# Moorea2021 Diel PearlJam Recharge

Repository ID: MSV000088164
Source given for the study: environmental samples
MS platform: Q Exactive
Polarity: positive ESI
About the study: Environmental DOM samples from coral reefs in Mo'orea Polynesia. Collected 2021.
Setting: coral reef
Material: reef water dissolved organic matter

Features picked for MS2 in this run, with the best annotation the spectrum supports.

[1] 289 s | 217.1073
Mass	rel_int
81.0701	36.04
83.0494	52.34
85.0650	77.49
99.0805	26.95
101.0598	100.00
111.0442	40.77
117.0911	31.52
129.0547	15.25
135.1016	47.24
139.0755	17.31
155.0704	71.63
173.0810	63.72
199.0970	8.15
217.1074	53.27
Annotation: Ion formula probably C10H17O5+.
Assigned peaks: 81.0701 = C6H9+; 83.0494 = C5H7O+; 85.0650 = C5H9O+; 99.0805 = C6H11O+; 101.0598 = C5H9O2+; 111.0442 = C6H7O2+; 117.0911 = C6H13O2+; 129.0547 = C6H9O3+; 135.1016 = C6H15O3+; 139.0755 = C8H11O2+; 155.0704 = C8H11O3+; 173.0810 = C8H13O4+; 199.0970 = C10H15O4+; 217.1074 = C10H17O5+ (precursor)

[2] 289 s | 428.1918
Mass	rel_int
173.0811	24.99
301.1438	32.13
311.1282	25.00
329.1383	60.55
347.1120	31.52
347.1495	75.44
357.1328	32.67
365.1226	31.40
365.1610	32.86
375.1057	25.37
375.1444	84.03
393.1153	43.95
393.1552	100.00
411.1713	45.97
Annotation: Ion C20H30NO9+, likely [M+NH4]+ of C20H26O9; structure open.
Assigned peaks: 173.0811 = C8H13O4+; 301.1438 = C18H21O4+; 311.1282 = C19H19O4+; 329.1383 = C19H21O5+; 347.1120 = C18H19O7+; 347.1495 = C19H23O6+; 357.1328 = C20H21O6+; 365.1226 = C18H21O8+; 365.1610 = C19H25O7+; 375.1444 = C20H23O7+; 393.1552 = C20H25O8+

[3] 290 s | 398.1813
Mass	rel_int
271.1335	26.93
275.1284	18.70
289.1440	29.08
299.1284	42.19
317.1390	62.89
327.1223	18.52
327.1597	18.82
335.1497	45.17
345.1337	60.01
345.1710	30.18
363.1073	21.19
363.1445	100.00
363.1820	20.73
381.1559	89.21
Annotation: Ion C19H28NO8+, likely [M+NH4]+ of C19H24O8; structure open.
Assigned peaks: 271.1335 = C17H19O3+; 275.1284 = C16H19O4+; 289.1440 = C17H21O4+; 299.1284 = C18H19O4+; 317.1390 = C18H21O5+; 327.1223 = C19H19O5+; 335.1497 = C18H23O6+; 345.1337 = C19H21O6+; 363.1445 = C19H23O7+; 381.1559 = C19H25O8+
